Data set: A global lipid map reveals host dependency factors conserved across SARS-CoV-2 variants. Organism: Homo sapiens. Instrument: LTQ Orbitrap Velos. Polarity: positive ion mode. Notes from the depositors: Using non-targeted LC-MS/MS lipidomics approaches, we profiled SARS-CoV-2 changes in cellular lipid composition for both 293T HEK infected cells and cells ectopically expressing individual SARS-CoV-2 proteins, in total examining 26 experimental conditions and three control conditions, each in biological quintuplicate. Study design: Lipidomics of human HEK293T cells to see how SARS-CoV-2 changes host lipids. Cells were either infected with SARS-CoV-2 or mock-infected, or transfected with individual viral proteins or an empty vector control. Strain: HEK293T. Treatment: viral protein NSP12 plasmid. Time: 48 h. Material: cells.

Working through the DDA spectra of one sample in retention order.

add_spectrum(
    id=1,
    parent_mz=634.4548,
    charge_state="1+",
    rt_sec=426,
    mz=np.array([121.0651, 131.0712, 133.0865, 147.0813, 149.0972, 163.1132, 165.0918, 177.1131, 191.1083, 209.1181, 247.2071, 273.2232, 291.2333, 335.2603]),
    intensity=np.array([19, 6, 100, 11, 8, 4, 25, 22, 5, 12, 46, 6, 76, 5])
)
[M+NH4]+ of C33H60O10: Nonoxynol-9, CCCCCCCCCc1ccc(OCCOCCOCCOCCOCCOCCOCCOCCOCCO)cc1, or an isomer much like it.
Possible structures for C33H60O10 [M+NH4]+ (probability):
  0.38 Nonoxynol-9, CCCCCCCCCc1ccc(OCCOCCOCCOCCOCCOCCOCCOCCOCCO)cc1
  0.06 CCC(C)CC(C)(CC)c1ccc(OCCOCCOCCOCCOCCOCCOCCOCCOCCO)cc1
  0.05 CCC(C)CCC(CC)c1ccc(OCCOCCOCCOCCOCCOCCOCCOCCOCCO)cc1
  0.04 CCCCCCC(C)(C)c1ccc(OCCOCCOCCOCCOCCOCCOCCOCCOCCO)cc1
  0.47 other
Peak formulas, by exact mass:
  335.2603 C21H35O3+
  291.2333 C19H31O2+
  273.2232 C19H29O+
  247.2071 C17H27O+
  209.1181 C12H17O3+
  191.1083 C12H15O2+
  177.1131 C8H17O4+
  165.0918 C10H13O2+
  163.1132 C11H15O+
  149.0972 C10H13O+
  147.0813 C10H11O+
  133.0865 C6H13O3+
  131.0712 C6H11O3+
  121.0651 C8H9O+

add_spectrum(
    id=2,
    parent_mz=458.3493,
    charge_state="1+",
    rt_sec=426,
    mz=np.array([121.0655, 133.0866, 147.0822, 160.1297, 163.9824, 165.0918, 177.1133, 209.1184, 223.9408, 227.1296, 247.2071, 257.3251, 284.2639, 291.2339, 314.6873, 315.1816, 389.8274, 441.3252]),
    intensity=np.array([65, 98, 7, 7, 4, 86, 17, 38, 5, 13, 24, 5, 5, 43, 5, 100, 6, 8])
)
Likely formula C25H44O6 ([M+NH4]+, ion C25H48NO6+). Class: Benzene and substituted derivatives.
Possible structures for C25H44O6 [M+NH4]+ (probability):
  0.43 CCCCCCC(C)(C)c1ccc(OCCOCCOCCOCCOCCO)cc1
  0.11 CCCCCCCCCc1ccc(OCCOCCOCCOCCOCCO)cc1
  0.04 CCCCCC(C)(CC)c1ccc(OCCOCCOCCOCCOCCO)cc1
  0.04 CCC(C)CCC(CC)c1ccc(OCCOCCOCCOCCOCCO)cc1
  0.38 other
Peak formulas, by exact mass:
  315.1816 C16H27O6+
  247.2071 C17H27O+
  227.1296 C12H19O4+
  209.1184 C12H17O3+
  165.0918 C10H13O2+
  121.0655 C8H9O+

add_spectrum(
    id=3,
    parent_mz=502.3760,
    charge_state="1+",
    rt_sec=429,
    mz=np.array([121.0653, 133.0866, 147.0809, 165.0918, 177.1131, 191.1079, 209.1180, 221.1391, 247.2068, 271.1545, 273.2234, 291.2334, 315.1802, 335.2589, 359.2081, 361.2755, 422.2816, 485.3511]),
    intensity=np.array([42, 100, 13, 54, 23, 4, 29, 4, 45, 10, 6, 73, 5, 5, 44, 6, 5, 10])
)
The ion is C27H52NO7+. Class: Benzene and substituted derivatives.
Peak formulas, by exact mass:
  485.3511 C27H49O7+
  359.2081 C18H31O7+
  273.2234 C19H29O+
  271.1545 C14H23O5+
  247.2068 C17H27O+
  209.1180 C12H17O3+
  191.1079 C12H15O2+
  165.0918 C10H13O2+
  147.0809 C10H11O+
  121.0653 C8H9O+

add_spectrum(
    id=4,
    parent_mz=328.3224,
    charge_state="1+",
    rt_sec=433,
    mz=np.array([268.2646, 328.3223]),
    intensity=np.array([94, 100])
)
The ion is C20H42NO2+.
Peak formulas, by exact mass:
  328.3223 C20H42NO2+ precursor
  268.2646 C17H34NO+

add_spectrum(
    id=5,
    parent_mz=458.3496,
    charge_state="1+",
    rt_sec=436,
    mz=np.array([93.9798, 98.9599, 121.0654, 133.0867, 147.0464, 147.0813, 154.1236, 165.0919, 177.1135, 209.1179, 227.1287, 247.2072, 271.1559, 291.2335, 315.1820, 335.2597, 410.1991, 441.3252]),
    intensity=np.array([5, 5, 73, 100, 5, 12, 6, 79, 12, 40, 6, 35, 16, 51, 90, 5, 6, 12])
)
The ion is C25H48NO6+. Class: Benzene and substituted derivatives.
Peak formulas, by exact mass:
  315.1820 C16H27O6+
  271.1559 C14H23O5+
  247.2072 C17H27O+
  227.1287 C12H19O4+
  209.1179 C12H17O3+
  165.0919 C10H13O2+
  154.1236 C9H16NO+
  147.0813 C10H11O+
  121.0654 C8H9O+

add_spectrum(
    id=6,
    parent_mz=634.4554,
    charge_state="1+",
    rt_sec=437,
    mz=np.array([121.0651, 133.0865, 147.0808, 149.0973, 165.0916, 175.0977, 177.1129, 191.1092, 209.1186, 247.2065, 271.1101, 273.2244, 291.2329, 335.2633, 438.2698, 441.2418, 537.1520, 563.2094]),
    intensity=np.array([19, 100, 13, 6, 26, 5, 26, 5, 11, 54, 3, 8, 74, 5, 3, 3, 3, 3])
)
[M+NH4]+ of C33H60O10: Nonoxynol-9, CCCCCCCCCc1ccc(OCCOCCOCCOCCOCCOCCOCCOCCOCCO)cc1, or an isomer much like it. Class: Phenol ethers.
Possible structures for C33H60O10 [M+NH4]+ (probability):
  0.38 Nonoxynol-9, CCCCCCCCCc1ccc(OCCOCCOCCOCCOCCOCCOCCOCCOCCO)cc1
  0.06 CCC(C)CC(C)(CC)c1ccc(OCCOCCOCCOCCOCCOCCOCCOCCOCCO)cc1
  0.05 CCC(C)CCC(CC)c1ccc(OCCOCCOCCOCCOCCOCCOCCOCCOCCO)cc1
  0.04 CCCCCCC(C)(C)c1ccc(OCCOCCOCCOCCOCCOCCOCCOCCOCCO)cc1
  0.47 other
Peak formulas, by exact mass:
  291.2329 C19H31O2+
  247.2065 C17H27O+
  209.1186 C12H17O3+
  177.1129 C8H17O4+
  175.0977 C8H15O4+
  165.0916 C10H13O2+
  149.0973 C10H13O+
  147.0808 C10H11O+
  133.0865 C6H13O3+
  121.0651 C8H9O+

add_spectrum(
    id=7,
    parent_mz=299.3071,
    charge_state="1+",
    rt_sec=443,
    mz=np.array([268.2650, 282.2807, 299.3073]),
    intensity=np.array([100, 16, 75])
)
Likely formula C18H38N2O ([M+H]+, ion C18H39N2O+).
Possible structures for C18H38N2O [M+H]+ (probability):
  0.42 N-[3-(methylamino)propyl]tetradecanamide, CCCCCCCCCCCCCC(=O)NCCCNC
  0.58 other
Peak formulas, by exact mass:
  299.3073 C18H39N2O+ precursor
  282.2807 C18H36NO+
  268.2650 C17H34NO+

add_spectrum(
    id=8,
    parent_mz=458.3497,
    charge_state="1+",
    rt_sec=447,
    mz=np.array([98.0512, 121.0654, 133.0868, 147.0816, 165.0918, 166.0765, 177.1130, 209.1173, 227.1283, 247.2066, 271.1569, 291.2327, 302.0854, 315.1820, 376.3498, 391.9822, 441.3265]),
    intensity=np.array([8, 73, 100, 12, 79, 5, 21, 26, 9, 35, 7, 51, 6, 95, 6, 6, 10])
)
Likely formula C25H44O6 ([M+NH4]+, ion C25H48NO6+). Class: Benzene and substituted derivatives.
Possible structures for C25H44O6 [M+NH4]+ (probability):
  0.43 CCCCCCC(C)(C)c1ccc(OCCOCCOCCOCCOCCO)cc1
  0.11 CCCCCCCCCc1ccc(OCCOCCOCCOCCOCCO)cc1
  0.04 CCCCCC(C)(CC)c1ccc(OCCOCCOCCOCCOCCO)cc1
  0.04 CCC(C)CCC(CC)c1ccc(OCCOCCOCCOCCOCCO)cc1
  0.38 other
Peak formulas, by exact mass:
  315.1820 C16H27O6+
  247.2066 C17H27O+
  227.1283 C12H19O4+
  209.1173 C12H17O3+
  165.0918 C10H13O2+
  147.0816 C10H11O+
  121.0654 C8H9O+

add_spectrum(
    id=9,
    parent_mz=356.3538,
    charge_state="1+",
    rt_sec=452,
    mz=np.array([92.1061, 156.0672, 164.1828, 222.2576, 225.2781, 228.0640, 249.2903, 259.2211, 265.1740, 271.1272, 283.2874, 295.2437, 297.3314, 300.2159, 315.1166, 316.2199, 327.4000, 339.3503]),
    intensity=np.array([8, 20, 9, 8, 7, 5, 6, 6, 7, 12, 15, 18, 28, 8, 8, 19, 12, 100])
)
The ion is C22H46NO2+.

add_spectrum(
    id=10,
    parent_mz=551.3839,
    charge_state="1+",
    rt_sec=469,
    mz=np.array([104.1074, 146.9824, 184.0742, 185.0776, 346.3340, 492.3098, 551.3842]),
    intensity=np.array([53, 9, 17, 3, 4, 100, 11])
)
The ion is C32H52N2NaO4+. Another ion of the same compound would help confirm this.
Peak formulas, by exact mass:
  551.3842 C32H52N2NaO4+ precursor
  492.3098 C29H43NNaO4+
  346.3340 C20H44NO3+
  184.0742 C10H11NNaO+
  104.1074 C5H14NO+

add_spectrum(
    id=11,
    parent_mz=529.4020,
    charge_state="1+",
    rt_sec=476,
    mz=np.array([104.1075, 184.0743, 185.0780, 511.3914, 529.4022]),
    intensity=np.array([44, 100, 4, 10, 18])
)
Formula only (level 4): ion C32H53N2O4+; adduct uncertain.
Peak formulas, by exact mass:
  529.4022 C32H53N2O4+ precursor
  511.3914 C32H51N2O3+
  184.0743 C9H12O4+•
  104.1075 C5H14NO+

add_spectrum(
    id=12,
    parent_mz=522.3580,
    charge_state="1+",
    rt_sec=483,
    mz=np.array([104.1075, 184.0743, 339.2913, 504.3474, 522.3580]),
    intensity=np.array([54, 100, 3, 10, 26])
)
Fragments are those of a lysophosphatidylcholine. Mass fits LPC 18:1, C26H52NO7P, as [M+H]+. Double-bond position and branching are not determined.
Peak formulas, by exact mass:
  522.3580 C26H53NO7P+ precursor
  504.3474 C26H51NO6P+
  184.0743 C5H15NO4P+
  104.1075 C5H14NO+

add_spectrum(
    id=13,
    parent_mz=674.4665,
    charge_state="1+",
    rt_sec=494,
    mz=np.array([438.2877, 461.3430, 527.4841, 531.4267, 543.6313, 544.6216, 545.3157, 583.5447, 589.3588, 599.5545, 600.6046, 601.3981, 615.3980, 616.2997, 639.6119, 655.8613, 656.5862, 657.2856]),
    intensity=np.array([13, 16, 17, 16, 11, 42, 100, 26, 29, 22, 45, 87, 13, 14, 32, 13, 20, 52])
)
Not annotated.

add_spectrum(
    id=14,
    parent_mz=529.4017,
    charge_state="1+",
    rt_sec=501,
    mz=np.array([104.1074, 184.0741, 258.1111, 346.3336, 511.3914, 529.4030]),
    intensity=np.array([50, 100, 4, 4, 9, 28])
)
Level 4: C32H53N2O4+.
Peak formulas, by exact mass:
  529.4030 C32H53N2O4+ precursor
  511.3914 C32H51N2O3+
  184.0741 C9H12O4+•
  104.1074 C5H14NO+

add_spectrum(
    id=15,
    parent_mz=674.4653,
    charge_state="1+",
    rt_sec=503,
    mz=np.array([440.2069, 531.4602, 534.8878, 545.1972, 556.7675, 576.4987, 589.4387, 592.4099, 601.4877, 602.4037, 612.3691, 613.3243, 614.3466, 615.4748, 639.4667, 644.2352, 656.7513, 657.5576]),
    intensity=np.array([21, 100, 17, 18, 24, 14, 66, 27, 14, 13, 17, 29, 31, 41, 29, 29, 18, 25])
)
Unknown.

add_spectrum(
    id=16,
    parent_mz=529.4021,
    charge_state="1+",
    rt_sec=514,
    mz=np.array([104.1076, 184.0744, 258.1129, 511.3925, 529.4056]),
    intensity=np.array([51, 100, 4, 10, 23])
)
The ion is best explained as C32H53N2O4+.
Peak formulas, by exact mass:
  529.4056 C32H53N2O4+ precursor
  511.3925 C32H51N2O3+
  184.0744 C9H12O4+•
  104.1076 C5H14NO+

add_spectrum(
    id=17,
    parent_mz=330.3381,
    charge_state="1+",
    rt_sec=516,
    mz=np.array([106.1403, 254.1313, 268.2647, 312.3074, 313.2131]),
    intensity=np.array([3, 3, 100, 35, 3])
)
The ion is C20H44NO2+.
Peak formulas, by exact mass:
  268.2647 C17H34NO+

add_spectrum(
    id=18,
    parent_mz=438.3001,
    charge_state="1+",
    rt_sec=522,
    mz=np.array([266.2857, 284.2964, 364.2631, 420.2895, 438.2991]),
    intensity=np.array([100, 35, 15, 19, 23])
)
Lipid LPE O-16:1 (C21H44NO6P, [M+H]+), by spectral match.
Peak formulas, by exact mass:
  438.2991 C21H45NO6P+ precursor
  420.2895 C21H43NO5P+
  364.2631 C18H39NO4P+
  284.2964 C18H38NO+
  266.2857 C18H36N+

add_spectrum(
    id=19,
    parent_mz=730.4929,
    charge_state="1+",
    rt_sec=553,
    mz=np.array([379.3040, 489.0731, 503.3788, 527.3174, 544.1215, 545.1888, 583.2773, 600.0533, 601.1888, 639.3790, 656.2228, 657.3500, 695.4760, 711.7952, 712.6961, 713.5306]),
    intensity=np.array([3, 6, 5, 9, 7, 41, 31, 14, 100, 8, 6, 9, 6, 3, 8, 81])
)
Unassigned.

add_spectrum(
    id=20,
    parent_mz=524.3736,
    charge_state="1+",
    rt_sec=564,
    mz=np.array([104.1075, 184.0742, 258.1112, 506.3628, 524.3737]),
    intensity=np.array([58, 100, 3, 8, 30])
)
lysophosphatidylcholine; LPC 18:0; C26H54NO7P; [M+H]+.
Peak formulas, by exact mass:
  524.3737 C26H55NO7P+ precursor
  506.3628 C26H53NO6P+
  184.0742 C5H15NO4P+
  104.1075 C5H14NO+

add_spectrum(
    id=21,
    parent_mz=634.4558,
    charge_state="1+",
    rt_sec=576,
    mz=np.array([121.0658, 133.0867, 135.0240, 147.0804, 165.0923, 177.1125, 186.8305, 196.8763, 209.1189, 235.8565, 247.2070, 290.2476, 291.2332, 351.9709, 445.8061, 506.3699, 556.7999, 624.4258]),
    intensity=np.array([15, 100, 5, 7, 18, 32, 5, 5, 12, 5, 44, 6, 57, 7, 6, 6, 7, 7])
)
[M+NH4]+ of C33H60O10: Nonoxynol-9, CCCCCCCCCc1ccc(OCCOCCOCCOCCOCCOCCOCCOCCOCCO)cc1, or an isomer much like it. Class: Phenol ethers.
Possible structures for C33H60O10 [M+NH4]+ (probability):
  0.32 Nonoxynol-9, CCCCCCCCCc1ccc(OCCOCCOCCOCCOCCOCCOCCOCCOCCO)cc1
  0.06 CCC(C)CC(C)(CC)c1ccc(OCCOCCOCCOCCOCCOCCOCCOCCOCCO)cc1
  0.05 CCC(C)CCC(CC)c1ccc(OCCOCCOCCOCCOCCOCCOCCOCCOCCO)cc1
  0.04 CCCCCCC(C)(C)c1ccc(OCCOCCOCCOCCOCCOCCOCCOCCOCCO)cc1
  0.53 other
Peak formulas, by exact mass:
  506.3699 C26H52NO8+
  291.2332 C19H31O2+
  247.2070 C17H27O+
  209.1189 C12H17O3+
  177.1125 C8H17O4+
  165.0923 C10H13O2+
  147.0804 C10H11O+
  133.0867 C6H13O3+
  121.0658 C8H9O+

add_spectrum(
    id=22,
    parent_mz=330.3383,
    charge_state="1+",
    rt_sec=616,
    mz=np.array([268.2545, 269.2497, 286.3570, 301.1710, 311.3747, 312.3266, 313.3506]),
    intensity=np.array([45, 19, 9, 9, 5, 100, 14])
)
The ion is C20H44NO2+.
Peak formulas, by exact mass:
  312.3266 C20H42NO+

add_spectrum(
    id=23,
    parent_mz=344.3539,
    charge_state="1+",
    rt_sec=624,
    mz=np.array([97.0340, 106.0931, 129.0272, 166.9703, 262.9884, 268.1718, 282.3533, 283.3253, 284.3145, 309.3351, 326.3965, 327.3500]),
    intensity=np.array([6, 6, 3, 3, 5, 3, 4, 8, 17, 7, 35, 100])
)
The ion is C21H46NO2+.

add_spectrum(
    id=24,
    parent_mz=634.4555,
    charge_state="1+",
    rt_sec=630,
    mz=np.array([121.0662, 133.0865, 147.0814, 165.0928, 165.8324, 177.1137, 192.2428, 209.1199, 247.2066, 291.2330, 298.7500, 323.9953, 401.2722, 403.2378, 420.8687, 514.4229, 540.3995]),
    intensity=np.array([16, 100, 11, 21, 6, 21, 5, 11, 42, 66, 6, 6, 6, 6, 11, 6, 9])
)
[M+NH4]+ of C33H60O10: Nonoxynol-9, CCCCCCCCCc1ccc(OCCOCCOCCOCCOCCOCCOCCOCCOCCO)cc1, or an isomer much like it. Class: Phenol ethers.
Possible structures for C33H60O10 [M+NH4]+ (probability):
  0.32 Nonoxynol-9, CCCCCCCCCc1ccc(OCCOCCOCCOCCOCCOCCOCCOCCOCCO)cc1
  0.06 CCC(C)CC(C)(CC)c1ccc(OCCOCCOCCOCCOCCOCCOCCOCCOCCO)cc1
  0.05 CCC(C)CCC(CC)c1ccc(OCCOCCOCCOCCOCCOCCOCCOCCOCCO)cc1
  0.04 CCCCCCC(C)(C)c1ccc(OCCOCCOCCOCCOCCOCCOCCOCCOCCO)cc1
  0.53 other
Peak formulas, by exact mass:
  291.2330 C19H31O2+
  247.2066 C17H27O+
  209.1199 C15H15N+•
  177.1137 C8H17O4+
  165.0928 C10H13O2+
  147.0814 C10H11O+
  133.0865 C6H13O3+
  121.0662 C8H9O+

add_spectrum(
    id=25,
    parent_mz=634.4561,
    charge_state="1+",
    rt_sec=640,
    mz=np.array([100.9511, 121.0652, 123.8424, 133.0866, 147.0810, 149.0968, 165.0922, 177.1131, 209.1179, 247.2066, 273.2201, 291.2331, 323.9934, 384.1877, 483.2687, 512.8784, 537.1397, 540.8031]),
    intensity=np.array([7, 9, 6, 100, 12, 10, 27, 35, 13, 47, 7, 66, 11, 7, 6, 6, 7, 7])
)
[M+NH4]+ of C33H60O10: Nonoxynol-9, CCCCCCCCCc1ccc(OCCOCCOCCOCCOCCOCCOCCOCCOCCO)cc1, or an isomer much like it. Class: Phenol ethers.
Possible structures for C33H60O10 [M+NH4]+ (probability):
  0.32 Nonoxynol-9, CCCCCCCCCc1ccc(OCCOCCOCCOCCOCCOCCOCCOCCOCCO)cc1
  0.06 CCC(C)CC(C)(CC)c1ccc(OCCOCCOCCOCCOCCOCCOCCOCCOCCO)cc1
  0.05 CCC(C)CCC(CC)c1ccc(OCCOCCOCCOCCOCCOCCOCCOCCOCCO)cc1
  0.04 CCCCCCC(C)(C)c1ccc(OCCOCCOCCOCCOCCOCCOCCOCCOCCO)cc1
  0.53 other
Peak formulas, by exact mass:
  384.1877 C15H30NO10+
  291.2331 C19H31O2+
  247.2066 C17H27O+
  209.1179 C12H17O3+
  177.1131 C8H17O4+
  165.0922 C10H13O2+
  149.0968 C10H13O+
  147.0810 C10H11O+
  133.0866 C6H13O3+
  121.0652 C8H9O+

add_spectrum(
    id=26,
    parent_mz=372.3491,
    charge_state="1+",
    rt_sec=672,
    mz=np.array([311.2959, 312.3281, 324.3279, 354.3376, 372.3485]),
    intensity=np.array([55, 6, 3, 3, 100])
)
Likely formula C22H45NO3 ([M+H]+, ion C22H46NO3+).
Possible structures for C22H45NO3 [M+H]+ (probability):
  0.17 N,N-bis(2-hydroxyethyl)octadecanamide, CCCCCCCCCCCCCCCCCC(=O)N(CCO)CCO
  0.07 2-(2-hydroxyethylamino)ethyl octadecanoate, CCCCCCCCCCCCCCCCCC(=O)OCCNCCO
  0.76 other
Peak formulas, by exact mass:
  372.3485 C22H46NO3+ precursor
  354.3376 C22H44NO2+
  324.3279 C21H42NO+
  312.3281 C20H42NO+
  311.2959 C20H39O2+

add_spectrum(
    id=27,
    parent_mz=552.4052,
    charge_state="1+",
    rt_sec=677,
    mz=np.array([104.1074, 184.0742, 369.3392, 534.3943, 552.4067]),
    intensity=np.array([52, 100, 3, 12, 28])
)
Level 3: LPC 20:0 | C28H58NO7P | [M+H]+. Branching and the place of the chain on the backbone are not determined.
Peak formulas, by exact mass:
  552.4067 C28H59NO7P+ precursor
  534.3943 C28H57NO6P+
  184.0742 C5H15NO4P+
  104.1074 C5H14NO+

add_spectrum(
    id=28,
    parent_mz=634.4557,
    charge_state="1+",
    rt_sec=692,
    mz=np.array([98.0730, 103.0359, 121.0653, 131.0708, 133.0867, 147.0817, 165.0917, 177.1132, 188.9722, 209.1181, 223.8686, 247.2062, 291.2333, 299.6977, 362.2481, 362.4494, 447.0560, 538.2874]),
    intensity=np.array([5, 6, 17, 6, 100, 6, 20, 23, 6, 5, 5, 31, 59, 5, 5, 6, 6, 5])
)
[M+NH4]+ of C33H60O10: Nonoxynol-9, CCCCCCCCCc1ccc(OCCOCCOCCOCCOCCOCCOCCOCCOCCO)cc1, or an isomer much like it. Class: Phenol ethers.
Possible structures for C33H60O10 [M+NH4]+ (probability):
  0.32 Nonoxynol-9, CCCCCCCCCc1ccc(OCCOCCOCCOCCOCCOCCOCCOCCOCCO)cc1
  0.06 CCC(C)CC(C)(CC)c1ccc(OCCOCCOCCOCCOCCOCCOCCOCCOCCO)cc1
  0.05 CCC(C)CCC(CC)c1ccc(OCCOCCOCCOCCOCCOCCOCCOCCOCCO)cc1
  0.04 CCCCCCC(C)(C)c1ccc(OCCOCCOCCOCCOCCOCCOCCOCCOCCO)cc1
  0.53 other
Peak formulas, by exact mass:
  291.2333 C19H31O2+
  247.2062 C17H27O+
  209.1181 C12H17O3+
  177.1132 C8H17O4+
  165.0917 C10H13O2+
  147.0817 C10H11O+
  133.0867 C6H13O3+
  131.0708 C6H11O3+
  121.0653 C8H9O+

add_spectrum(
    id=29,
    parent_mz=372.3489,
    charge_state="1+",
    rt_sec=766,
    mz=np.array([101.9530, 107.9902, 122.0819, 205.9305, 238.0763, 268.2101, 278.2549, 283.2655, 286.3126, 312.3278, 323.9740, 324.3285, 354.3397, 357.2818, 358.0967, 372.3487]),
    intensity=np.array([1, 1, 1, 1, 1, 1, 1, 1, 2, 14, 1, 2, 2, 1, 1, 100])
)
The ion is C22H46NO3+.
Possible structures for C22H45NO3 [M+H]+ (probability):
  0.24 N,N-bis(2-hydroxyethyl)octadec-9-en-1-amine oxide, CCCCCCCCC=CCCCCCCCC[N+]([O-])(CCO)CCO
  0.76 other
Peak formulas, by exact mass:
  372.3487 C22H46NO3+ precursor
  324.3285 C21H42NO+
  312.3278 C20H42NO+
  286.3126 C18H40NO+
  122.0819 C4H12NO3+
